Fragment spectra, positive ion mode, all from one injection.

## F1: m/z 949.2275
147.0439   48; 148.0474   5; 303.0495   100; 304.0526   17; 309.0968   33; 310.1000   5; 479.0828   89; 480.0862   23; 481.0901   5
Ion formula C42H45O25+; adduct and structure open. Confidence 0.99. tR 230 s.
Peak formulas, by exact mass: m/z 147.0439 C9H7O2+; m/z 303.0495 C15H11O7+; m/z 309.0968 C15H17O7+

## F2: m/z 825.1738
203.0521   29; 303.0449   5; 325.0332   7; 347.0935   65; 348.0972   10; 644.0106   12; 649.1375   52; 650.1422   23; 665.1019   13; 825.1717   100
C33H38NaO23+; most likely C33H38O23 as [M+Na]+. No structure assigned. Confidence 0.97. tR 132 s.
Peak formulas, by exact mass: m/z 203.0521 C6H12NaO6+; m/z 347.0935 C12H20NaO10+; m/z 825.1717 C33H38NaO23+ precursor

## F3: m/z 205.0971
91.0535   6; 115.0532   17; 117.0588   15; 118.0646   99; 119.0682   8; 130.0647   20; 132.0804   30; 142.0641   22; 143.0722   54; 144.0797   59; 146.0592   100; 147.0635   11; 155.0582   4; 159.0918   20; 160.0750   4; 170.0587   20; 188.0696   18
Level 2: Tryptophan | C11H12N2O2 | [M+H]+ | NC(Cc1c[nH]c2ccccc12)C(=O)O. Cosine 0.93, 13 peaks. tR 61 s.
Peak formulas, by exact mass: m/z 91.0535 C7H7+; m/z 115.0532 C9H7+ (C2H6N2O2 lost); m/z 118.0646 C8H8N+ (*c1c[nH]c2ccccc12); m/z 130.0647 C9H8N+ indolylmethyl (quinolinium); m/z 132.0804 C9H10N+ (*Cc1c[nH]c2ccccc12); m/z 142.0641 C10H8N+ (CH5NO2 lost); m/z 143.0722 C10H9N+•; m/z 144.0797 C10H10N+ (CH3NO2 lost); m/z 146.0592 C9H8NO+ (C2H5NO lost); m/z 159.0918 C10H11N2+ tryptophan immonium; m/z 170.0587 C11H8NO+ (H2O + NH3 lost); m/z 188.0696 C11H10NO2+ (NH3 lost)

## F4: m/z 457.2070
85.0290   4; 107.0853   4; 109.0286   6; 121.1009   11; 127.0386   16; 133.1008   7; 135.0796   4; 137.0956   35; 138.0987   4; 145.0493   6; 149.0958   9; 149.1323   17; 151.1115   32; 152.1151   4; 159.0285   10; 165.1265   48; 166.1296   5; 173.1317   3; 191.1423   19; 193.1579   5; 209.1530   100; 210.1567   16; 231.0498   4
Ion formula C22H33O10+; adduct and structure open. Confidence 0.99. tR 253 s.
Peak formulas, by exact mass: m/z 85.0290 C4H5O2+; m/z 107.0853 C8H11+; m/z 109.0286 C6H5O2+; m/z 121.1009 C9H13+; m/z 127.0386 C6H7O3+; m/z 133.1008 C10H13+; m/z 137.0956 C9H13O+; m/z 145.0493 C6H9O4+; m/z 149.0958 C10H13O+; m/z 149.1323 C11H17+; m/z 151.1115 C10H15O+; m/z 159.0285 C6H7O5+; m/z 165.1265 C11H17O+; m/z 191.1423 C13H19O+; m/z 193.1579 C13H21O+; m/z 209.1530 C13H21O2+; m/z 231.0498 C9H11O7+

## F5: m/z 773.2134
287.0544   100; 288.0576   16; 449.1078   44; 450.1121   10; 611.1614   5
Ion formula C33H41O21+; adduct and structure open. Confidence 1.00. tR 176 s.
Peak formulas, by exact mass: m/z 287.0544 C15H11O6+; m/z 449.1078 C21H21O11+; m/z 611.1614 C27H31O16+

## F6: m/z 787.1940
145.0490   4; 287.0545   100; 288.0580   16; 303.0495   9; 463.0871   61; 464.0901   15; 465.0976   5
C33H39O22+; most likely C33H38O22 as [M+H]+. No structure assigned. Class: Flavonoids. Confidence 0.98. tR 166 s.
Peak formulas, by exact mass: m/z 287.0545 C15H11O6+; m/z 303.0495 C15H11O7+; m/z 463.0871 C21H19O12+
Possible structures for C33H38O22 [M+H]+ (probability): 0.22 Kaempferol 3-sophoroside 7-glucuronide, O=C(O)C1OC(Oc2cc(O)c3c(=O)c(OC4OC(CO)C(O)C(O)C4OC4OC(CO)C(O)C(O)C4O)c(-c4ccc(O)cc4)oc3c2)C(O)C(O)C1O; 0.78 not listed

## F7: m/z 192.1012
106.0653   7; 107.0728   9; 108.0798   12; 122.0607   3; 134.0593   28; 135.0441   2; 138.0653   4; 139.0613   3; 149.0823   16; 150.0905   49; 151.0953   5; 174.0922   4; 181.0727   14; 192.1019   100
Ion formula C11H14NO2+; adduct and structure open. Confidence 1.00. tR 169 s.
Peak formulas, by exact mass: m/z 106.0653 C7H8N+ (C4H6O2 lost); m/z 107.0728 C7H9N+•; m/z 108.0798 C7H10N+ (C4H4O2 lost); m/z 122.0607 C7H8NO+ (C4H6O lost); m/z 134.0593 C8H8NO+ (C3H6O lost); m/z 135.0441 C8H7O2+ (C3H7N lost); m/z 149.0823 C9H11NO+•; m/z 150.0905 C9H12NO+ (C2H2O lost); m/z 192.1019 C11H14NO2+ precursor

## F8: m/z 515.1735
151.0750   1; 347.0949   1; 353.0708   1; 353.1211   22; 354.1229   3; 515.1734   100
C21H32NaO13+; most likely C21H32O13 as [M+Na]+. No structure assigned. Another ion of the same compound would help confirm this. Confidence 0.93. tR 65 s.
Peak formulas, by exact mass: m/z 151.0750 C9H11O2+; m/z 353.0708 C12H17O12+; m/z 515.1734 C21H32NaO13+ precursor

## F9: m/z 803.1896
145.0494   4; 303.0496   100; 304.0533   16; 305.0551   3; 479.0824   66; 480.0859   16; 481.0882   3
C33H39O23+; most likely C33H38O23 as [M+H]+. No structure assigned. Class: Flavonoids. Confidence 0.97. tR 120 s.
Peak formulas, by exact mass: m/z 145.0494 C6H9O4+; m/z 303.0496 C15H11O7+; m/z 479.0824 C21H19O13+
Possible structures for C33H38O23 [M+H]+ (probability): 0.17 Quercetin 3-gentiobioside-7-glucuronide, O=C(O)C1OC(Oc2cc(O)c3c(=O)c(OC4OC(COC5OC(CO)C(O)C(O)C5O)C(O)C(O)C4O)c(-c4ccc(O)c(O)c4)oc3c2)C(O)C(O)C1O; 0.15 Quercetin 7-glucuronoside 3-sophoroside, O=C(O)C1OC(Oc2cc(O)c3c(=O)c(OC4OC(CO)C(O)C(O)C4OC4OC(CO)C(O)C(O)C4O)c(-c4ccc(O)c(O)c4)oc3c2)C(O)C(O)C1O; 0.03 O=C(O)C1OC(Oc2cc(O)c3c(=O)c(OC4OC(CO)C(OC5OC(CO)C(O)C(O)C5O)C(O)C4O)c(-c4ccc(O)c(O)c4)oc3c2)C(O)C(O)C1O (in silico); 0.65 not listed

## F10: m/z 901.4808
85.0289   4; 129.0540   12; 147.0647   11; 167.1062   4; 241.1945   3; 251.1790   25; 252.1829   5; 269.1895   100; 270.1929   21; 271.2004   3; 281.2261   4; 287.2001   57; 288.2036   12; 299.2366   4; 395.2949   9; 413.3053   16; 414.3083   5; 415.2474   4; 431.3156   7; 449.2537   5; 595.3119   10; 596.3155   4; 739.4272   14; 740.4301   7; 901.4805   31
Ion formula C45H73O18+; adduct and structure open. Confidence 0.97. tR 249 s.
Peak formulas, by exact mass: m/z 85.0289 C4H5O2+; m/z 129.0540 C6H9O3+; m/z 147.0647 C6H11O4+; m/z 167.1062 C10H15O2+; m/z 251.1790 C19H23+; m/z 269.1895 C19H25O+; m/z 281.2261 C21H29+; m/z 287.2001 C19H27O2+; m/z 299.2366 C21H31O+; m/z 395.2949 C27H39O2+; m/z 413.3053 C27H41O3+; m/z 431.3156 C27H43O4+; m/z 449.2537 C25H37O7+; m/z 595.3119 C31H47O11+; m/z 739.4272 C39H63O13+; m/z 901.4805 C45H73O18+ precursor
Possible structures (probability): 0.15 CC(CCC1(O)OC2CC3C4CC=C5CC(O)CC(OC6OC(CO)C(O)C(O)C6O)C5(C)C4CCC3(C)C2C1C)COC1OC(CO)C(O)C(O)C1OC1OC(C)C(O)C(O)C1O as [M+H-H2O]+; 0.09 CC(CCC1(O)OC2CC3C4CC=C5CC(O)CC(OC6OC(CO)C(O)C(O)C6OC6OC(C)C(O)C(O)C6O)C5(C)C4CCC3(C)C2C1C)COC1OC(CO)C(O)C(O)C1O as [M+H-H2O]+; 0.08 CC(CCC1(O)OC2CC3C4=CC=C5CC(OC6OC(CO)C(O)C(O)C6OC6OC(C)C(O)C(O)C6O)CCC5(C)C4CCC3(C)C2C1C)COC1OC(CO)C(O)C(O)C1O as [M+H]+; 0.04 CC1CCC2(OC1)OC1CC3C4CC=C5CC(OC6OC(CO)C(O)C(OC7OC(CO)C(O)C(O)C7O)C6OC6OC(C)C(O)C(O)C6O)CC(O)C5(C)C4CCC3(C)C1C2C as [M+H]+; 0.03 CC(CCC1(O)OC2CC3C4CC=C5CC(OC6OC(CO)C(O)C(O)C6OC6OC(C)C(O)C(O)C6O)CC(O)C5(C)C4CCC3(C)C2C1C)COC1OC(CO)C(O)C(O)C1O as [M+H-H2O]+ (in silico); 0.61 not listed

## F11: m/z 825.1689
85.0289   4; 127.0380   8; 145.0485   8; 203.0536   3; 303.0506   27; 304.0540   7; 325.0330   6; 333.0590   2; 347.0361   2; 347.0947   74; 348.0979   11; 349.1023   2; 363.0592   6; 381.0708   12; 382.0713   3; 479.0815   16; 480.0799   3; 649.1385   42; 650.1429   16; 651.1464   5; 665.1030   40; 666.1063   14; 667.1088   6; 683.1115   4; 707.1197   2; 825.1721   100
C33H38NaO23+; most likely C33H38O23 as [M+Na]+. No structure assigned. Confidence 0.97. tR 124 s.
Peak formulas, by exact mass: m/z 85.0289 C4H5O2+; m/z 127.0380 C6H7O3+; m/z 145.0485 C6H9O4+; m/z 303.0506 C15H11O7+; m/z 683.1115 C28H27O20+; m/z 825.1721 C33H38NaO23+ precursor

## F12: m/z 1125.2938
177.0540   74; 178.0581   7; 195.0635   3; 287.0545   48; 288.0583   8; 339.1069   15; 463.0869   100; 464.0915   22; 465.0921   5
Ion formula C49H57O30+; adduct and structure open. Confidence 0.94. tR 222 s.
Peak formulas, by exact mass: m/z 177.0540 C10H9O3+; m/z 287.0545 C15H11O6+; m/z 339.1069 C16H19O8+; m/z 463.0869 C21H19O12+

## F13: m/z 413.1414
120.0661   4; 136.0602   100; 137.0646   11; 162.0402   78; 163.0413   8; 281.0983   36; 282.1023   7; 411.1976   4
Level 2: N6-Threonylcarbamoyladenosine | C15H20N6O8 | [M+H]+ | CC(O)C(NC(=O)Nc1ncnc2c1ncn2C1OC(CO)C(O)C1O)C(=O)O. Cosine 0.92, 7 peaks. tR 160 s.
Peak formulas, by exact mass: m/z 120.0661 C4H10NO3+ (*NC(C(=O)O)C(C)O); m/z 136.0602 C4H10NO4+; m/z 281.0983 C10H13N6O4+ (*n1cnc2c(NC(=O)NC(C(=O)O)C(C)O)ncnc21)

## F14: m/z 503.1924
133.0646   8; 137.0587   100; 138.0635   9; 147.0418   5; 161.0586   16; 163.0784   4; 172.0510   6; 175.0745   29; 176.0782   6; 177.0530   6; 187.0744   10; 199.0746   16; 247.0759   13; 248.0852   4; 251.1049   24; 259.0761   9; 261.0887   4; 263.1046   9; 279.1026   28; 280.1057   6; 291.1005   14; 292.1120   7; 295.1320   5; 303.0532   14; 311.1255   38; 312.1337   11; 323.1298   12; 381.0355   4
Ion formula C26H31O10+; adduct and structure open. Confidence 1.00. tR 228 s.
Peak formulas, by exact mass: m/z 133.0646 C9H9O+; m/z 137.0587 C8H9O2+; m/z 161.0586 C10H9O2+; m/z 175.0745 C11H11O2+; m/z 187.0744 C12H11O2+; m/z 199.0746 C13H11O2+; m/z 247.0759 C17H11O2+; m/z 251.1049 C17H15O2+; m/z 259.0761 C18H11O2+; m/z 263.1046 C18H15O2+; m/z 279.1026 C18H15O3+; m/z 291.1005 C19H15O3+; m/z 295.1320 C19H19O3+; m/z 311.1255 C19H19O4+; m/z 312.1337 C19H20O4+•

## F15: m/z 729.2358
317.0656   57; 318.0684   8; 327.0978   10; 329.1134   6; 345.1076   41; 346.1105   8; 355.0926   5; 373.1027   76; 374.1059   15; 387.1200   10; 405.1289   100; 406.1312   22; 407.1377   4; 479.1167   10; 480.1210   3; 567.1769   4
No annotation. tR 210 s.

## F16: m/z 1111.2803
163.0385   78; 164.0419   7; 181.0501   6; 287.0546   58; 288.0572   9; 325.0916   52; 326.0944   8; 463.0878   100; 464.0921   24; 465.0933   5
Ion formula C48H55O30+; adduct and structure open. Class: Flavonoids. Confidence 0.97. tR 206 s.
Peak formulas, by exact mass: m/z 163.0385 C9H7O3+; m/z 181.0501 C9H9O4+; m/z 287.0546 C15H11O6+; m/z 325.0916 C15H17O8+; m/z 463.0878 C21H19O12+

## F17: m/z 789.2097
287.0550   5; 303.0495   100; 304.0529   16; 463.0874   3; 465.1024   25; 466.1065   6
Ion formula C33H41O22+; adduct and structure open. Confidence 0.99. tR 164 s.
Peak formulas, by exact mass: m/z 287.0550 C15H11O6+; m/z 303.0495 C15H11O7+; m/z 465.1024 C21H21O12+

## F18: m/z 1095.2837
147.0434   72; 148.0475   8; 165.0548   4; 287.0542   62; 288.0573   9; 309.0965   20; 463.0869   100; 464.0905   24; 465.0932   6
Ion formula C48H55O29+; adduct and structure open. Confidence 0.97. tR 220 s.
Peak formulas, by exact mass: m/z 147.0434 C9H7O2+; m/z 165.0548 C9H9O3+; m/z 287.0542 C15H11O6+; m/z 309.0965 C15H17O7+; m/z 463.0869 C21H19O12+

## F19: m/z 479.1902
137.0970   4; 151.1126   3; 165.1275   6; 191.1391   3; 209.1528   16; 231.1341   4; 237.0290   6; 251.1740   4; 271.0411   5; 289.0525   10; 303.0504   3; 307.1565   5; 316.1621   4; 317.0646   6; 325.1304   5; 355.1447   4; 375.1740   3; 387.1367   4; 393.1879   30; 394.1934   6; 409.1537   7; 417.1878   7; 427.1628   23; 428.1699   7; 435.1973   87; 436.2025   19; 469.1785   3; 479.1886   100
C22H32NaO10+; most likely C22H32O10 as [M+Na]+. No structure assigned. Confidence 0.90. tR 253 s.
Peak formulas, by exact mass: m/z 165.1275 C11H17O+; m/z 209.1528 C13H21O2+; m/z 231.1341 C13H20NaO2+; m/z 271.0411 C9H12NaO8+; m/z 289.0525 C9H14NaO9+; m/z 393.1879 C19H30NaO7+ (C3H2O3 lost); m/z 417.1878 C21H30NaO7+ (CH2O3 lost); m/z 435.1973 C21H32NaO8+ (CO2 lost); m/z 479.1886 C22H32NaO10+ precursor
Possible structures for C22H32O10 [M+Na]+ (probability): 0.19 CC1=CC(=O)CC(C)(C)C1C=CC(C)OC1OC(COC(=O)CC(=O)O)C(O)C(O)C1O (in silico); 0.81 not listed

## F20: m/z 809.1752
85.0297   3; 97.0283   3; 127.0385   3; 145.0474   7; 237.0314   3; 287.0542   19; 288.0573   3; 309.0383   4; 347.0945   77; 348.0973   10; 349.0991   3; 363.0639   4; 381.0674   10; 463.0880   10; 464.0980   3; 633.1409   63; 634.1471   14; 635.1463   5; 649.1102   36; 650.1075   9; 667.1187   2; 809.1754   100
C33H38NaO22+; most likely C33H38O22 as [M+Na]+. No structure assigned. Confidence 0.94. tR 169 s.
Peak formulas, by exact mass: m/z 145.0474 C4H10NaO4+; m/z 287.0542 C15H11O6+; m/z 309.0383 C17H9O6+; m/z 633.1409 C27H30NaO16+; m/z 809.1754 C33H38NaO22+ precursor

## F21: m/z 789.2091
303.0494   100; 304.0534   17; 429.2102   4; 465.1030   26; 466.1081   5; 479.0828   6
Ion formula C33H41O22+; adduct and structure open. Confidence 0.99. tR 163 s.
Peak formulas, by exact mass: m/z 303.0494 C15H11O7+; m/z 465.1030 C21H21O12+; m/z 479.0828 C21H19O13+

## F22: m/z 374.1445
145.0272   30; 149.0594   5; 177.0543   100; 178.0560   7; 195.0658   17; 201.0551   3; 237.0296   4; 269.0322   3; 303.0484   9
C16H24NO9+; most likely C16H20O9 as [M+NH4]+. No structure assigned. Confidence 0.96. tR 188 s.
Peak formulas, by exact mass: m/z 145.0272 C9H5O2+; m/z 149.0594 C9H9O2+; m/z 177.0543 C10H9O3+; m/z 195.0658 C10H11O4+
Possible structures for C16H20O9 [M+NH4]+ (probability): 0.58 COc1cc(C=CC(=O)O)ccc1OC1OC(CO)C(O)C(O)C1O; 0.12 Feruloyl Hexoside, COc1cc(C=CC(=O)OC2OC(CO)C(O)C(O)C2O)ccc1O; 0.30 not listed

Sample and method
Source given for the study: food metagenome
Instrument: maXis
Method: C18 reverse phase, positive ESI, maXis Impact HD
Material: food
Title: GFOP - Food - Plate1-26;28
MassIVE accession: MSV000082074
